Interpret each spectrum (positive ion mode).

MsmsSpectrum(Title=1, Precursor=319.1288, Charge="1+", ms2=[(136.0781, 51), (198.0873, 63), (199.0915, 54), (200.1072, 48, "C13H14NO+ loss of C3H5NO4"), (209.1069, 47, "C14H13N2+ loss of C2H6O5"), (212.0992, 93), (213.1043, 228, "C13H13N2O+ loss of C3H6O4"), (214.1107, 48), (225.0729, 75), (226.0754, 440), (227.0805, 78), (227.1201, 137, "C14H15N2O+ loss of C2H4O4"), (228.1059, 57), (229.0973, 139, "C13H13N2O2+ loss of C3H6O3"), (230.1009, 38), (240.0892, 289), (241.0981, 999, "C14H13N2O2+ loss of C2H6O3"), (242.1026, 154), (255.1118, 294, "C15H15N2O2+ loss of CH2O2 + H2O"), (256.0984, 392, "C15H14NO3+ loss of CH5NO2"), (257.1039, 73), (283.1095, 215, "C16H15N2O3+ loss of 2 H2O")])
Likely formula C16H18N2O5 ([M+H]+, ion C16H19N2O5+). (p = 0.93). RT 3.3 min.
Ranked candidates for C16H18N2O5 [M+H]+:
C=CC1=C(C)C(O)(C=C2NC(=O)C(CCC(=O)O)=C2C)NC1=O: 10%
C=CC1=C(C)C(=O)NC1(O)C=C1NC(=O)C(CCC(=O)O)=C1C: 8%
C=CC1=C(C)C(=O)NC1=CC1(O)NC(=O)C(CCC(=O)O)=C1C: 5%
not listed: 77%

MsmsSpectrum(Title=2, Precursor=502.2820, Charge="1+", ms2=[(126.0201, 113, "C5H4NO3+"), (159.1175, 177, "C12H15+"), (161.1375, 111), (171.1201, 257, "C10H19S+"), (173.1375, 154, "C10H21S+"), (183.1194, 120), (185.1384, 168), (187.1512, 119, "C11H23S+"), (197.1345, 135), (213.1299, 290, "C12H21OS+"), (213.1606, 197), (227.1463, 159, "C13H23OS+"), (279.2079, 214), (280.2204, 110), (281.2253, 522), (282.2319, 179), (305.2240, 234, "C23H29+ loss of C2H15NO7S"), (321.2245, 123), (323.2362, 999, "C23H31O+ loss of C2H13NO6S"), (324.2442, 152), (448.2528, 625, "C25H38NO4S+ loss of 3 H2O"), (449.2542, 134)])
Level 3: C25H43NO7S | [M+H]+ | C1(O)CC2CC(O)CCC2(C)C2CC(O)C3(C)C(C(C)CC(=O)NCCS(=O)(=O)O)CCC3C12 or isomer. RT 3.5 min.

MsmsSpectrum(Title=3, Precursor=448.2502, Charge="1+", ms2=[(105.0765, 82), (119.0875, 97, "C6H15S+"), (126.0228, 103, "C2H8NO3S+"), (133.1059, 112, "C7H17S+"), (135.1206, 96), (143.0890, 77, "C8H15S+"), (145.1062, 89, "C8H17S+"), (159.1203, 152, "C9H19S+"), (161.1356, 134, "C9H21S+"), (171.1202, 107, "C10H19S+"), (173.1372, 111, "C10H21S+"), (185.1345, 118), (187.1483, 86, "C14H19+"), (197.1354, 93, "C12H21S+"), (199.1502, 999), (200.1495, 103), (201.1622, 139, "C15H21+"), (213.1669, 150, "C13H25S+"), (215.1837, 89, "C13H27S+"), (249.1638, 77), (281.2278, 360), (323.2350, 157, "C23H31O+ loss of C2H7NO3S")])
Level 3: related to the [M+H-2H2O]+ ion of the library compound, CC(CC(=O)NCCS(=O)(=O)O)C1CCC2C3C(O)CC4CC(O)CCC4(C)C3CCC12C, with -H2 (-2.0157 Da). 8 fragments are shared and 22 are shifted. That gives C25H38NO4S+. The link is tentative. Possibly an in-source product of scan 2. RT 3.5 min.

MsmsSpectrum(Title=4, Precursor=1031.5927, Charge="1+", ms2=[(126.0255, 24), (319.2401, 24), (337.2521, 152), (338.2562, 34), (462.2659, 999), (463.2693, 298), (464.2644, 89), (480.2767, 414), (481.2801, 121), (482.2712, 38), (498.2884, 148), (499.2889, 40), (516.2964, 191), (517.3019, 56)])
Composition C52H91N2O14S2+; not identified further. Likely class: Steroids and steroid derivatives. (p = 1.00). RT 3.8 min.
Ranked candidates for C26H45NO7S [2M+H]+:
Taurocholic acid, CC(CCC(=O)NCCS(=O)(=O)O)C1CCC2C3C(O)CC4CC(O)CCC4(C)C3CC(O)C12C: 30%
CC1CC(O)CC2CC(O)C3C(CC(O)C4(C)C(C(C)CCC(=O)NCCS(=O)(=O)O)CCC34)C12: 3%
not listed: 67%

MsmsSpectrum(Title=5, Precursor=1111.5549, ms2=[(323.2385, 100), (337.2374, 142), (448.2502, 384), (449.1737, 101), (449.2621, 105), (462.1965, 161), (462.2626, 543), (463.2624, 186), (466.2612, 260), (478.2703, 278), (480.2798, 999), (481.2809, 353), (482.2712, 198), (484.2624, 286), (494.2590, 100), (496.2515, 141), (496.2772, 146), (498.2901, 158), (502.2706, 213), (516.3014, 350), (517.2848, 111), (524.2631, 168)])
No annotation. RT 3.9 min.

MsmsSpectrum(Title=6, Precursor=514.2827, Charge="1+", ms2=[(126.0256, 858), (145.1052, 181, "C8H17S+"), (159.1185, 210, "C12H15+"), (171.1190, 174, "C10H19S+"), (185.1348, 167, "C11H21S+"), (197.1345, 488), (199.1491, 435, "C15H19+"), (211.1499, 219), (213.1638, 529, "C16H21+"), (224.0607, 436, "C7H14NO5S+"), (225.1291, 181), (227.1471, 192, "C13H23OS+"), (227.1799, 209, "C17H23+"), (253.1959, 541, "C19H25+"), (254.2035, 158), (307.2417, 582, "C23H31+"), (317.2271, 185, "C24H29+ loss of C2H15NO7S"), (335.2339, 600), (353.2454, 190, "C24H33O2+ loss of C2H11NO5S"), (460.2489, 270), (478.2612, 999, "C26H40NO5S+ loss of 2 H2O"), (479.2639, 283)])
Likely formula C26H43NO7S ([M+H]+, ion C26H44NO7S+). Likely class: Steroids and steroid derivatives. (p = 0.92). RT 3.9 min.
Ranked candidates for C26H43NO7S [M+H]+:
CC(=CCC(=O)NCCS(=O)(=O)O)C1CCC2C3C(O)C(O)C4CC(O)CCC4(C)C3CCC12C (in silico): 17%
CC(=CCC(=O)NCCS(=O)(=O)O)C1CCC2C3C(O)CC4CC(O)CCC4(C)C3CC(O)C12C (in silico): 4%
not listed: 79%

MsmsSpectrum(Title=7, Precursor=514.2823, Charge="1+", ms2=[(126.0255, 648), (145.1047, 182, "C8H17S+"), (159.1190, 250, "C9H19S+"), (171.1205, 218, "C10H19S+"), (173.1340, 172, "C13H17+"), (185.1352, 156, "C11H21S+"), (197.1364, 458, "C12H21S+"), (199.1507, 432, "C12H23S+"), (213.1657, 418), (215.1463, 167, "C12H23OS+"), (224.0618, 315), (225.1295, 206), (227.1436, 210, "C16H19O+"), (227.1787, 192, "C17H23+"), (253.1965, 470), (281.2264, 174, "C21H29+"), (307.2395, 567), (335.2374, 600, "C24H31O+ loss of C2H13NO6S"), (353.2465, 216, "C24H33O2+ loss of C2H11NO5S"), (460.2497, 273), (478.2598, 999, "C26H40NO5S+ loss of 2 H2O"), (479.2652, 266)])
Likely formula C26H43NO7S ([M+H]+, ion C26H44NO7S+). (p = 0.92). RT 3.9 min.
Ranked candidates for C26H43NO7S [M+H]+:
CC(=CCC(=O)NCCS(=O)(=O)O)C1CCC2C3C(O)C(O)C4CC(O)CCC4(C)C3CCC12C (in silico): 17%
CC(=CCC(=O)NCCS(=O)(=O)O)C1CCC2C3C(O)CC4CC(O)CCC4(C)C3CC(O)C12C (in silico): 4%
not listed: 79%

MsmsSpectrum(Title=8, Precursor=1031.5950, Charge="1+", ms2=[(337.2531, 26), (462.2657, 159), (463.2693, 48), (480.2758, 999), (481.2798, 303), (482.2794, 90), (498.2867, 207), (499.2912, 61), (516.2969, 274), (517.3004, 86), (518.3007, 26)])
Composition C52H91N2O14S2+; not identified further. Likely class: Steroids and steroid derivatives. (p = 0.94). RT 4.3 min.

MsmsSpectrum(Title=9, Precursor=556.3285, Charge="1+", ms2=[(126.0252, 123), (145.1044, 170, "C8H17S+"), (159.1184, 221, "C12H15+"), (199.1508, 136, "C12H23S+"), (213.1640, 184, "C16H21+"), (225.1670, 119, "C14H25S+"), (227.1798, 119, "C17H23+"), (251.1763, 125), (253.1977, 220), (267.1794, 137), (267.2122, 409), (279.2077, 142), (321.2541, 124), (349.2885, 363, "C26H37+"), (350.2927, 122), (377.2816, 655, "C27H37O+ loss of C2H13NO6S"), (378.2879, 165), (395.2928, 133, "C27H39O2+ loss of C2H11NO5S"), (457.3241, 117), (475.3374, 232), (502.2951, 999), (503.3021, 317, "C26H47O7S+ loss of C3H3N")])
Composition C29H50NO7S+; not identified further. (p = 0.99). RT 4.8 min.

MsmsSpectrum(Title=10, Precursor=556.3285, Charge="1+", ms2=[(126.0259, 540), (159.1199, 196, "C9H19S+"), (161.1351, 195, "C9H21S+"), (185.1344, 184), (187.1517, 275, "C11H23S+"), (199.1506, 232, "C12H23S+"), (201.1646, 352, "C15H21+"), (213.1650, 263, "C16H21+"), (215.1813, 323), (236.0608, 598, "C8H14NO5S+"), (248.0966, 184, "C10H18NO4S+"), (253.1979, 454), (255.2071, 253), (281.2263, 263, "C21H29+"), (321.2569, 559), (322.2581, 177), (349.2896, 259), (377.2849, 241), (502.2980, 999, "C29H44NO4S+ loss of 3 H2O"), (503.3064, 346, "C26H47O7S+ loss of C3H3N"), (504.3106, 471), (520.3087, 311, "C29H46NO5S+ loss of 2 H2O")])
Composition C29H50NO7S+; not identified further. (p = 1.00). RT 5.0 min.

MsmsSpectrum(Title=11, Precursor=481.2974, Charge="1+", ms2=[(95.0910, 220), (107.0886, 240), (119.0889, 320, "C6H15S+"), (133.1063, 313), (145.1044, 653, "C8H17S+"), (147.1190, 532, "C8H19S+"), (159.1204, 342, "C9H19S+"), (173.1325, 402, "C13H17+"), (187.1511, 282, "C11H23S+"), (199.1506, 330, "C12H23S+"), (201.1659, 279), (213.1661, 618), (227.1807, 491, "C17H23+"), (254.1998, 232), (255.2109, 291, "C19H27+"), (355.1886, 284), (365.3187, 781), (369.2113, 336), (383.3292, 789, "C27H43O+ loss of H2O4S"), (384.3327, 399), (463.2877, 999, "C27H43O4S+ loss of H2O"), (464.2896, 223)])
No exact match. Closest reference: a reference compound, CC(CCCC(C)(O)COS(=O)(=O)O)C1CCC2C3C(O)CC4CC(O)CCC4(C)C3CC(O)C12C ([M+H-2H2O]+ 497.2931), shifted by -15.9949 (-O). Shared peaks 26, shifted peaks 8. That gives C27H45O5S+. Treat the relationship as a lead only. RT 5.4 min.

MsmsSpectrum(Title=12, Precursor=478.2918, Charge="1+", ms2=[(95.0928, 106), (104.1129, 122), (105.0795, 61), (107.0909, 56), (109.1063, 140), (126.0289, 64), (135.1192, 108), (147.1253, 99), (149.1336, 59, "C11H17+"), (151.1443, 51), (161.1402, 60), (181.1620, 54), (184.0747, 552), (213.1689, 58), (256.2133, 48), (263.2148, 64), (299.2597, 54, "C18H35O3+ loss of C5H10NO4P"), (306.2849, 112), (337.1531, 49), (337.2078, 88), (337.2743, 999, "C21H37O3+ loss of C2H8NO4P"), (338.2748, 222)])
Composition C23H45NO7P+; not identified further. Likely class: Glycerophospholipids. (p = 0.93). RT 5.6 min.

MsmsSpectrum(Title=13, Precursor=454.2914, Charge="1+", ms2=[(95.0462, 40), (111.0672, 34), (111.1256, 44), (123.1105, 56), (141.0820, 35), (217.2147, 34), (219.2106, 34), (239.2254, 46), (257.2540, 116), (263.1350, 35), (275.2428, 38), (280.1660, 34), (282.2670, 138), (313.1976, 87), (313.2725, 999, "C19H37O3+ loss of C2H8NO4P"), (314.2729, 335), (387.2708, 36)])
Level 3: LPE 16:0 | C21H44NO7P | [M+H]+. RT 5.8 min.

MsmsSpectrum(Title=14, Precursor=518.3200, Charge="1+", ms2=[(95.0907, 32), (104.1107, 174), (109.1078, 28), (125.0059, 44), (146.9408, 23), (146.9840, 745, "C4H4O4P+"), (147.9906, 23), (184.0749, 999), (185.0791, 42), (216.9843, 21), (239.2348, 43), (257.2494, 65, "C16H33O2+"), (258.1113, 41), (313.2702, 779), (314.2775, 199), (315.2693, 21), (459.1823, 31), (459.2448, 288, "C21H41NaO7P+ loss of C3H9N"), (460.2455, 52), (502.3034, 21), (518.3174, 64, "precursor")])
Composition C24H50NNaO7P+; not identified further. (p = 1.00). RT 5.8 min.

MsmsSpectrum(Title=15, Precursor=454.2914, Charge="1+", ms2=[(109.1045, 30), (155.0113, 29), (239.2371, 32), (282.2802, 140, "C18H36NO+ loss of C3H9O6P"), (283.2842, 26), (313.2726, 999, "C19H37O3+ loss of C2H8NO4P"), (314.2752, 209), (315.2803, 24)])
lysophosphatidylethanolamine; LPE 16:0; C21H44NO7P; [M+H]+. RT 5.8 min.

MsmsSpectrum(Title=16, Precursor=518.3196, Charge="1+", ms2=[(104.1110, 120), (125.0011, 60), (126.0280, 30), (146.9836, 213, "C4H4O4P+"), (184.0739, 999), (185.0774, 23), (257.2468, 39), (258.1086, 29), (313.2722, 227, "C19H37O3+"), (314.2748, 51), (337.2713, 23), (459.2461, 79, "C21H41NaO7P+ loss of C3H9N"), (502.3277, 29)])
Composition C24H50NNaO7P+; not identified further. (p = 1.00). RT 5.8 min.

MsmsSpectrum(Title=17, Precursor=518.3190, Charge="1+", ms2=[(104.1113, 351), (105.1135, 23), (146.9847, 247, "C4H4O4P+"), (184.0754, 142, "C12H10NO+"), (313.2721, 286, "C19H37O3+"), (314.2783, 58), (415.2210, 42, "C19H37NaO6P+ loss of C5H13NO"), (459.2445, 999, "C21H41NaO7P+ loss of C3H9N"), (460.2490, 230), (461.2532, 31), (518.3199, 84, "precursor")])
Lipid LPC 16:0 (C24H50NO7P, [M+Na]+); chains and positions are not fixed. (p = 0.96). RT 5.9 min.

MsmsSpectrum(Title=18, Precursor=480.3061, Charge="1+", ms2=[(95.0892, 68), (97.1058, 27), (107.0892, 43), (109.1014, 37), (111.1226, 21), (121.1071, 105), (135.1195, 76), (139.1181, 28), (149.1395, 103), (151.1500, 39), (153.1233, 22), (163.1516, 22), (247.2420, 68, "C18H31+"), (265.2477, 27), (306.2759, 26), (308.2982, 85, "C20H38NO+ loss of C3H9O6P"), (309.2954, 28), (339.2886, 999, "C21H39O3+ loss of C2H8NO4P"), (340.2855, 171, "C20H38NO3+ loss of C3H9O4P")])
Fragments are those of a lysophosphatidylethanolamine. Mass fits LPE 18:1, C23H46NO7P, as [M+H]+. RT 5.9 min.

MsmsSpectrum(Title=19, Precursor=438.2961, Charge="1+", ms2=[(98.9856, 28, "H4O4P+"), (155.0106, 46, "C3H8O5P+"), (266.2846, 999, "C18H36N+ loss of C3H9O6P"), (267.2874, 157), (284.2971, 176, "C18H38NO+ loss of C3H7O5P"), (285.2993, 41), (364.2606, 41, "C18H39NO4P+ loss of C3H6O2"), (420.2852, 23, "C21H43NO5P+ loss of H2O"), (438.2962, 31, "precursor")])
Lipid LPE O-16:1 (C21H44NO6P, [M+H]+), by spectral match. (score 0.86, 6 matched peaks). RT 6.0 min.

MsmsSpectrum(Title=20, Precursor=464.3121, Charge="1+", ms2=[(98.9894, 60), (142.0282, 27), (155.0152, 69), (173.0224, 24), (292.2983, 999, "C20H38N+ loss of C3H9O6P"), (293.3041, 193), (310.3089, 272, "C20H40NO+ loss of C3H7O5P"), (311.3057, 65), (390.2762, 59, "C20H41NO4P+ loss of C3H6O2"), (446.3003, 37), (464.3140, 69, "precursor")])
Likely formula C23H46NO6P ([M+H]+, ion C23H47NO6P+). (p = 0.98). RT 6.1 min.
Ranked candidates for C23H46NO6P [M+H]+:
CCCCCC=CCC=CCCCCCCCCNCCOP(=O)(O)OCC(O)CO (in silico): 14%
not listed: 86%

MsmsSpectrum(Title=21, Precursor=464.3114, Charge="1+", ms2=[(98.9894, 28), (142.0303, 21), (155.0122, 38), (173.0179, 22), (184.0869, 25), (292.2379, 39), (292.2994, 999, "C20H38N+ loss of C3H9O6P"), (293.3014, 202), (310.2575, 56), (310.3081, 259, "C20H40NO+ loss of C3H7O5P"), (311.3113, 52), (336.2825, 22), (390.2696, 67), (446.2996, 35), (447.3023, 33)])
Likely formula C23H46NO6P ([M+H]+, ion C23H47NO6P+). Likely class: Glycerophospholipids. (p = 0.96). RT 6.2 min.
Ranked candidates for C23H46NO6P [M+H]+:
CCCCCC=CCC=CCCCCCCCCNCCOP(=O)(O)OCC(O)CO (in silico): 14%
not listed: 86%

MsmsSpectrum(Title=22, Precursor=546.3508, Charge="1+", ms2=[(95.0897, 54), (104.1146, 210), (120.9703, 69), (137.1346, 55), (146.9857, 824, "C4H4O4P+"), (184.0757, 999, "C12H10NO+"), (185.0802, 53), (208.0031, 228), (209.0085, 71), (239.0954, 44), (240.0945, 86), (285.2750, 107), (341.3046, 716, "C21H41O3+"), (342.3044, 224), (350.1585, 45), (365.3081, 77, "C23H41O3+ loss of C3H13NNaO4P"), (485.2605, 140), (486.2700, 60), (487.2020, 87), (487.2749, 331), (488.2562, 59), (530.3511, 64)])
Composition C26H54NNaO7P+; not identified further. (p = 1.00). RT 6.3 min.

MsmsSpectrum(Title=23, Precursor=466.3289, Charge="1+", ms2=[(109.1092, 26), (125.0120, 26), (140.0688, 40), (152.0733, 23), (155.0121, 59), (201.1711, 26), (245.0889, 26), (292.3026, 34), (294.2225, 31), (294.2499, 52), (294.3146, 999, "C20H40N+ loss of C3H9O6P"), (295.3193, 239), (312.2324, 25), (312.3241, 217, "C20H42NO+ loss of C3H7O5P"), (313.2991, 33), (313.3310, 89), (315.1117, 23), (385.2746, 26), (392.1453, 23), (392.2795, 28), (448.3217, 50, "C23H47NO5P+ loss of H2O"), (463.2995, 49)])
Likely formula C23H48NO6P ([M+H]+, ion C23H49NO6P+). (p = 0.95). RT 6.5 min.
Ranked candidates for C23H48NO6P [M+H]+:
CCCCCCCCC=CCCCCCCCCNCCOP(=O)(O)OCC(O)CO (in silico): 9%
not listed: 91%

MsmsSpectrum(Title=24, Precursor=782.5659, Charge="1+", ms2=[(146.9849, 414, "C4H4O4P+"), (164.9916, 27), (184.0749, 999), (185.0821, 24), (467.2525, 21), (577.5165, 107), (578.5081, 34), (599.5048, 144), (600.5014, 72), (723.4932, 93, "C39H73NaO8P+ loss of C3H9N"), (724.4946, 45), (782.5722, 91, "precursor")])
Composition C42H82NNaO8P+; not identified further. Likely class: Glycerophospholipids. (p = 0.97). RT 7.6 min.

MsmsSpectrum(Title=25, Precursor=723.5431, Charge="1+", ms2=[(111.1178, 36), (135.0049, 39), (146.9867, 310), (147.9957, 42), (164.9800, 32), (184.0768, 214, "C12H10NO+"), (244.9762, 46), (337.1063, 127), (361.2485, 33), (510.4529, 32), (540.4735, 999), (541.3673, 35), (541.4778, 368), (542.4711, 95), (580.5512, 38), (664.3854, 56), (664.4578, 474), (665.4678, 138, "C35H67N2NaO6P+ loss of C4H10"), (666.4762, 95), (667.4673, 62), (720.5107, 36), (723.5359, 210, "precursor")])
Likely formula C39H77N2O6P ([M+Na]+, ion C39H77N2NaO6P+). Likely class: Sphingolipids. (p = 0.95). RT 8.2 min.

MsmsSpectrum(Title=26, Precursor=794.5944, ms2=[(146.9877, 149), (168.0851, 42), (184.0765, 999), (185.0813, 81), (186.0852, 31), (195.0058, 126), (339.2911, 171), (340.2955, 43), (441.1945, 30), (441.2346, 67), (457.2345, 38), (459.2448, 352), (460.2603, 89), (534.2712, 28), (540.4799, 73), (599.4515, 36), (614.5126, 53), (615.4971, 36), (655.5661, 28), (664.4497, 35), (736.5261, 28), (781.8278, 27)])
Unassigned. RT 8.3 min.

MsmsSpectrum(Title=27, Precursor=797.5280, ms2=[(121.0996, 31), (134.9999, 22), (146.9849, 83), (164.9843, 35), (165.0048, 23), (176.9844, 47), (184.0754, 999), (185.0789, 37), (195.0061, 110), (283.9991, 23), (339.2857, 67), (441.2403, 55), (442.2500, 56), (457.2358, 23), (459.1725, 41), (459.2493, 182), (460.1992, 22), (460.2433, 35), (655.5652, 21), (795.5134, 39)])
No annotation. RT 8.4 min.

MsmsSpectrum(Title=28, Precursor=538.5185, Charge="1+", ms2=[(135.0052, 51), (158.9636, 20), (167.0589, 20), (200.9553, 40), (201.9665, 21), (239.0955, 33), (249.9274, 29), (252.2693, 113, "C17H34N+"), (253.2708, 66), (256.2656, 25), (264.2122, 39), (264.2673, 999, "C18H34N+"), (265.2444, 58), (265.2748, 123), (282.2780, 84, "C18H36NO+"), (283.2770, 57), (284.2859, 26), (299.0669, 44), (300.0417, 29), (311.2593, 23), (536.5837, 23), (536.6181, 45)])
Head-group and chain ions give ceramide: Cer 18:1;O2/16:0, C34H67NO3, [M+H]+. RT 9.4 min.

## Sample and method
Source given for the study: animalia
Instrument: maXis
Preparation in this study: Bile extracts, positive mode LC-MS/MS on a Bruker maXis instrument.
Material: bile
Method: positive mode LC-MS/MS, maXis
Study: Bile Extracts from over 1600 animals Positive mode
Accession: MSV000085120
